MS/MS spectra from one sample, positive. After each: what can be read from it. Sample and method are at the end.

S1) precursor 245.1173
strong (>30%): 157.1011 [C12H13+] 142.0777 [C11H10+•] 156.0934 [C12H12+•] 141.0699 [C11H9+] 43.0174 [C2H3O+] 133.1007 [C10H13+] 181.1010 [C14H13+] 171.1154 [C13H15+]
medium (5-30%): 105.0698 [C8H9+] 166.0775 [C13H10+•] 145.1016 [C11H13+] 155.0853 [C12H11+] 227.1071 [C15H15O2+] 147.1167 [C11H15+] 212.0835 129.0686 [C10H9+] 119.0850 [C9H11+] 199.1114 [C14H15O+] 143.0849 [C11H11+] 85.0283 [C4H5O2+] 167.0838 165.0696 [C13H9+] 131.0863 159.0793 [C11H11O+] 91.0534 [C7H7+] 107.0850 [C8H11+] 175.1120 [C12H15O+] 185.0951 [C13H13O+] 71.0485 [C4H7O+]
weak (<5%): 184.0885 79.0537 [C6H7+] 77.0399 160.0865 179.0836 153.0697 157.1634
What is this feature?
Composition C15H17O3+; not identified further. Retention time: 2.8 min.

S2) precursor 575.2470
strong (>30%): 161.0961 [C11H13O+] 189.0902 [C12H13O2+] 231.1000 [C14H15O3+] 171.0810 [C12H11O+] 213.0916 [C14H13O2+] 43.0174 [C2H3O+] 147.0810 [C10H11O+] 205.0856 [C12H13O3+]
medium (5-30%): 43.0534 [C3H7+] 299.0886 [C15H16NaO5+] 327.1554 [C18H24NaO4+] 277.1057 [C15H17O5+] 71.0858 [C5H11+] 271.0940 [C14H16NaO4+] 233.0789 143.0859 [C11H11+] 251.0896 133.1006 [C10H13+] 145.1007 [C11H13+] 211.0721 [C12H12NaO2+] 83.0481 [C5H7O+] 105.0697 [C8H9+] 215.1063 [C14H15O2+] 119.0846 [C9H11+] 157.0647 [C11H9O+] 187.0739 [C12H11O2+] 317.0959 185.0963 [C13H13O+] 209.0578 [C12H10NaO2+] 241.0866 [C15H13O3+] 160.0892 129.0699 [C10H9+] 207.1009 [C12H15O3+] 369.1650 [C20H26NaO5+] 371.1804 [C20H28NaO5+] 249.1140
Identity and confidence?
C28H40NaO11+; most likely C28H40O11 as [M+Na]+. No structure assigned. This ion alone may not settle the call. Retention time: 2.8 min.

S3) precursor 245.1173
strong (>30%): 157.1010 [C12H13+] 227.1065 [C15H15O2+] 245.1174 [C15H17O3+ precursor] 171.1165 [C13H15+] 156.0930 [C12H12+•]
medium (5-30%): 133.1006 [C10H13+] 181.1009 [C14H13+] 43.0174 [C2H3O+] 142.0770 [C11H10+•] 217.1229 [C14H17O2+] 175.1117 [C12H15O+] 189.1272 [C13H17O+] 199.1118 [C14H15O+] 145.1006 [C11H13+] 131.0847 [C10H11+]
weak (<5%): 173.1338 147.1162 157.1623 158.1055 111.0797 228.1098 129.0698 209.0959 119.0866 115.0534 141.0684 85.0272 155.0858 182.1034 185.0957 212.0829 107.0842 227.1802 171.0803 143.0845 171.1809
Annotation?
Composition C15H17O3+; not identified further. Retention time: 2.8 min.

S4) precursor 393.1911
strong (>30%): 43.0537 [C3H7+] 43.0169 [C2H3O+] 147.0800 [C10H11O+] 161.0948 [C11H13O+] 143.0849 [C11H11+]
medium (5-30%): 71.0844 [C5H11+] 146.0716 [C10H10O+•] 121.0997 141.0701 [C11H9+] 128.0619 [C10H8+•] 171.0795 [C12H11O+] 187.0752 [C12H11O2+] 99.0806 [C6H11O+] 133.1002 [C10H13+] 119.0844 [C9H11+] 189.0890 145.0636 [C10H9O+] 105.0689 [C8H9+] 131.0854 [C10H11+] 93.0691 [C7H9+] 121.0639 [C8H9O+] 55.0174 [C3H3O+] 251.0913 [C13H15O5+] 185.0597 [C12H9O2+] 157.1008 [C12H13+] 129.0688 [C10H9+] 205.0859 [C12H13O3+] 115.0555 91.0533 [C7H7+] 41.0377 [C3H5+] 101.0232 [C4H5O3+] 159.0795 [C11H11O+] 117.0695 [C9H9+] 206.0909 142.0765 77.0378 [C6H5+]
Which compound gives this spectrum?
C21H29O7+; most likely C21H28O7 as [M+H]+. No structure assigned. Retention time: 2.8 min.

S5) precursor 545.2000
strong (>30%): 193.0829 [C9H14NaO3+] 83.0486 [C5H7O+] 429.1523 209.0777 [C9H14NaO4+]
medium (5-30%): 291.1218 [C16H19O5+] 445.1454 [C21H26NaO9+] 545.2001 [C26H34NaO11+ precursor] 255.0819 [C10H16NaO6+] 195.0775 [C12H12NaO+]
weak (<5%): 55.0542 [C4H7+] 171.1022 430.1513 123.0409 383.1449 193.1545 247.1326 83.0948 139.0326 56.0564 173.0976 181.0484 285.1081 163.1090 429.2549 289.1031
Identity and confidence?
C26H34NaO11+; most likely C26H34O11 as [M+Na]+. No structure assigned. Class: Benzodioxoles. Retention time: 2.7 min.
Candidates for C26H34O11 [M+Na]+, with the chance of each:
- CC=C(C)C(=O)OC(c1cc(OC)c2c(c1)OCO2)C(C)OC(=O)C(C)(O)C(C)OC(=O)C1(C)OC1C (0.43)
- COc1cc(C(OC(=O)C(C)(O)C(C)OC(=O)C=C(C)C)C(C)OC(=O)C2(C)OC2C)cc2c1OCO2 (0.06)
- CC=C(C)C(=O)OC(C)C(C)(O)C(=O)OC(c1cc(OC)c2c(c1)OCO2)C(C)OC(=O)C1(C)OC1C (0.05)
- other (0.46)

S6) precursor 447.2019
strong (>30%): 83.0490 [C5H7O+] 55.0541 [C4H7+] 189.0905 [C12H13O2+]
medium (5-30%): 231.1016 [C14H15O3+] 43.0175 [C2H3O+] 205.0860 [C12H13O3+] 143.0846 [C11H11+] 171.0792 [C12H11O+] 233.0809 [C13H13O4+] 213.0909 [C14H13O2+] 161.0968 199.0769 173.0958 [C12H13O+] 147.0797 [C10H11O+] 277.1081 215.1064 [C14H15O2+]
weak (<5%): 333.1326 [C18H21O6+] 259.0953 [C15H15O4+] 83.0940 241.0865 185.0965 191.0705 217.0870 169.0653 203.1064 251.0910 153.0693 129.0699 83.1057 71.0485 128.0605 241.1212 275.1279 167.0844 159.1182 172.0881
Best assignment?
C24H31O8+; most likely C24H30O8 as [M+H]+. No structure assigned. Retention time: 3.1 min.

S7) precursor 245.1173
strong (>30%): 142.0773 [C11H10+•] 156.0930 [C12H12+•] 157.1010 [C12H13+] 181.1011 [C14H13+] 141.0692 [C11H9+] 43.0172 [C2H3O+]
medium (5-30%): 133.1009 [C10H13+] 171.1156 [C13H15+] 145.1006 [C11H13+] 166.0767 [C13H10+•] 155.0856 [C12H11+] 129.0696 [C10H9+] 105.0694 [C8H9+] 143.0855 [C11H11+] 199.1111 [C14H15O+] 227.1058 [C15H15O2+] 175.1114 [C12H15O+] 85.0282 [C4H5O2+] 165.0690 [C13H9+] 147.1156 [C11H15+] 131.0840 153.0688 [C12H9+] 212.0822
weak (<5%): 91.0541 [C7H7+] 107.0846 [C8H11+] 147.0797 [C10H11O+] 157.1494 168.0944 158.1044 93.0699 115.0541 158.0713 245.1171 [C15H17O3+ precursor] 156.1551 167.0839 173.1331
What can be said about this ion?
Composition C15H17O3+; not identified further. Retention time: 2.7 min.

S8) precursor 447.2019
strong (>30%): 83.0490 [C5H7O+] 231.1009 [C14H15O3+]
medium (5-30%): 447.2017 [C24H31O8+ precursor] 189.0906 [C12H13O2+] 55.0536 [C4H7+] 143.0848 [C11H11+] 347.1473 [C19H23O6+] 215.1065 [C14H15O2+] 217.0842 [C13H13O3+] 333.1327 [C18H21O6+] 259.0974 171.0795 [C12H11O+] 199.0748 [C13H11O2+] 205.0865 [C12H13O3+]
weak (<5%): 319.1531 [C18H23O5+] 249.1119 [C14H17O4+] 147.0797 [C10H11O+] 83.0944 277.1036 170.0711 173.0960 241.0855 232.1048 169.0642 84.0524 172.0828 213.0893 233.0795 185.0949 259.1315 359.1490 43.0169 141.0563 197.0938 85.0287 160.0884
Best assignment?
Ion formula probably C24H31O8+. Retention time: 3.1 min.

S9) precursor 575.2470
strong (>30%): 575.2452 [C28H40NaO11+ precursor] 515.2226 [C26H36NaO9+] 415.1729
medium (5-30%): 475.1945 189.0917 355.1512 371.1798 [C20H28NaO5+] 299.0887 [C15H16NaO5+] 255.0993 [C14H16NaO3+] 317.1006 251.0913 [C13H15O5+] 295.1167 [C15H19O6+] 327.1576 349.1613 [C17H26NaO6+] 161.0946 308.1395 [C20H20O3+•] 83.0466 [C3H8NaO+] 164.9233 377.1557 [C18H26NaO7+] 237.0867 [C14H14NaO2+] 260.1006 [C13H17NaO4+•] 271.0911 277.1051 516.2240 179.1069 [C11H15O2+] 125.0956 [C8H13O+] 211.0706 397.1609 [C21H26NaO6+] 529.2820 353.1717 [C20H26NaO4+]
weak (<5%): 229.0802 313.0455 416.1723 371.8354 259.0956 [C15H15O4+] 515.8113
What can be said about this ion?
C28H40NaO11+; most likely C28H40O11 as [M+Na]+. No structure assigned. Class: Carboxylic acids and derivatives. Retention time: 2.8 min.
Candidates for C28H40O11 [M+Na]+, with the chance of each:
- CC=C(C)C(=O)OC1C(C)=C2C(C1OC(=O)CCCCC)C(C)(OC(C)=O)CC(O)C1(O)C2OC(=O)C1(C)O (0.38)
- other (0.62)

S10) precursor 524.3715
strong (>30%): 104.1063 [C5H14NO+] 184.0730 [C5H15NO4P+] 524.3718 [C26H55NO7P+ precursor]
medium (5-30%): 506.3599 [C26H53NO6P+] 86.0962 [C5H12N+]
weak (<5%): 184.1408 185.0767 124.9980 258.1103 201.0833 83.0481 245.1157 43.0527 505.2728 341.3040
Identity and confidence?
Lipid: LPC 18:0 (C26H54NO7P, [M+H]+). Retention time: 3.0 min.

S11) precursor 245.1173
strong (>30%): 157.1007 [C12H13+] 156.0937 [C12H12+•] 142.0771 [C11H10+•] 133.1013 [C10H13+] 43.0174 [C2H3O+] 105.0695 [C8H9+] 145.1003 [C11H13+] 85.0279 [C4H5O2+] 129.0692 [C10H9+]
medium (5-30%): 199.1115 [C14H15O+] 119.0853 [C9H11+] 171.1165 [C13H15+] 141.0699 [C11H9+] 181.1001 [C14H13+] 155.0846 [C12H11+] 147.1175 [C11H15+] 143.0848 [C11H11+] 158.1050 184.0870 [C13H12O+•] 43.0537 [C3H7+] 93.0689 [C7H9+] 166.0780 227.1043 107.0854 [C8H11+] 117.0700 [C9H9+] 175.1127 79.0539 [C6H7+] 165.0698 [C13H9+] 158.0730 131.0843 [C10H11+] 83.0468 130.0760 41.0385 [C3H5+]
weak (<5%): 168.0896 180.0917 171.0818
Annotation?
Composition C15H17O3+; not identified further. Retention time: 3.0 min.

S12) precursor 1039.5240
strong (>30%): 341.1728 531.2561
medium (5-30%): 369.1663 [C20H26NaO5+] 125.0576 [C5H10NaO2+] 429.1874 249.0882 [C15H14NaO2+] 179.0825 532.2592
weak (<5%): 267.1001 [C17H15O3+] 531.2071 515.1865 281.1509 531.1656 342.1740 530.2105 532.2213 341.2675 370.1662 824.9584 530.2700 548.2358 518.2061 531.4237 529.2045 343.1780 531.3705 531.9973 239.1050 346.6621 282.1526
Annotation?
Composition C54H80NaO18+; not identified further. Retention time: 3.0 min.

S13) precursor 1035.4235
strong (>30%): 193.0834 [C9H14NaO3+] 529.2049 83.0488 [C5H7O+] 429.1523
medium (5-30%): 291.1227 [C16H19O5+] 239.0889 [C10H16NaO5+]
weak (<5%): 530.2068 55.0538 215.0668 171.1014 430.1565 194.0869 292.1255 313.1039
Which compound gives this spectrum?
Composition C52H68NaO20+; not identified further. Retention time: 3.3 min.

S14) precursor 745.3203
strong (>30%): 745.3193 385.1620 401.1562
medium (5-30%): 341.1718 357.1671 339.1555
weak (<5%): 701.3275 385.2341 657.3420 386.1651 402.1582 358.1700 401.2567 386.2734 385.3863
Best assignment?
Not annotated. Retention time: 2.7 min.

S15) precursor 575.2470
strong (>30%): 161.0955 [C11H13O+] 189.0908 [C12H13O2+] 147.0806 [C10H11O+] 43.0173 [C2H3O+] 213.0904 [C14H13O2+]
medium (5-30%): 231.1016 [C14H15O3+] 71.0849 [C5H11+] 185.0962 [C13H13O+] 143.0850 [C11H11+] 171.0810 [C12H11O+] 43.0532 [C3H7+] 146.0718 [C10H10O+•] 277.1062 [C15H17O5+] 251.0927 205.0851 [C12H13O3+] 125.0582 187.0759 [C12H11O2+] 187.1120 [C13H15O+] 105.0687 [C8H9+] 251.1258 271.0932 [C14H16NaO4+] 309.1416 259.0957 [C15H15O4+] 237.0879 [C14H14NaO2+] 211.0721 [C12H12NaO2+] 249.1127 [C14H17O4+] 215.1059 [C14H15O2+] 145.1003 [C11H13+] 233.0817 295.1182 [C15H19O6+] 327.1549 [C18H24NaO4+] 317.0993 [C15H18NaO6+] 119.0850 [C9H11+] 101.0224 [C4H5O3+] 255.0964 169.0992
What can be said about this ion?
C28H40NaO11+; most likely C28H40O11 as [M+Na]+. No structure assigned. This ion alone may not settle the call. Retention time: 2.7 min.

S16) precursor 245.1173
strong (>30%): 157.1010 [C12H13+] 245.1172 [C15H17O3+ precursor] 171.1158 [C13H15+] 227.1064 [C15H15O2+] 133.1007 [C10H13+]
medium (5-30%): 156.0919 199.1119 [C14H15O+] 129.0697 [C10H9+] 217.1230 [C14H17O2+] 181.1024 145.1003 [C11H13+] 142.0766 [C11H10+•] 175.1120 [C12H15O+] 43.0172 [C2H3O+] 155.0844 [C12H11+] 85.0281 [C4H5O2+]
weak (<5%): 91.0537 [C7H7+] 189.1255 157.1627 141.0687 166.0790 184.0893 131.0846 173.1324 105.0683 172.1211 165.0699 228.1101 133.1371 200.7676 119.0858 211.0603 158.1044 157.1792 227.1625 170.8287
Annotation?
Composition C15H17O3+; not identified further. Retention time: 3.0 min.

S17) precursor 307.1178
strong (>30%): 191.0699 [C11H11O3+] 43.0173 [C2H3O+] 235.0595 [C12H11O5+] 209.0808 [C11H13O4+] 219.1016 [C13H15O3+] 207.0645 [C11H11O4+] 247.0956 [C14H15O4+] 43.0533 [C3H7+]
medium (5-30%): 233.1166 [C14H17O3+] 235.0944 113.0593 [C6H9O2+] 99.0432 [C5H7O2+] 261.1121 [C15H17O4+] 217.0853 [C13H13O3+] 263.0901 [C14H15O5+] 177.0536 [C10H9O3+] 133.0639 [C9H9O+] 71.0483 [C4H7O+] 289.1069 [C16H17O5+] 57.0329 [C3H5O+] 205.0846 [C12H13O3+] 189.0903 [C12H13O2+] 221.0793 [C12H13O4+] 203.0696 [C12H11O3+] 233.0806 [C13H13O4+] 203.1054 [C13H15O2+] 207.0993 161.0587 [C10H9O2+] 208.0714 165.0537 [C9H9O3+] 137.0598 [C8H9O2+] 245.0793 [C14H13O4+] 245.1169 [C15H17O3+]
weak (<5%): 176.0479 105.0699 [C8H9+] 175.0745 [C11H11O2+]
Identity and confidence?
Composition C16H19O6+; not identified further. Retention time: 2.9 min.

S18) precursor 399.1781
strong (>30%): 203.0312 [C9H8NaO4+]
medium (5-30%): 262.0442 [C11H11NaO6+•] 204.0338 99.0441 [C5H7O2+] 57.0698 [C4H9+] 127.0032 [C5H3O4+] 105.0681
weak (<5%): 131.0817 141.0204 204.0591 203.1004 203.9201 69.0679 314.6925 204.1742 203.2223 130.0872
Best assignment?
Composition C21H28NaO6+; not identified further. Retention time: 2.8 min.

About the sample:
Sample origin: Thapsia garganica
Preparation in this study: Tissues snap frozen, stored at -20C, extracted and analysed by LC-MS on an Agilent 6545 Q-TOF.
Data set: Thapsia Chemical Defense
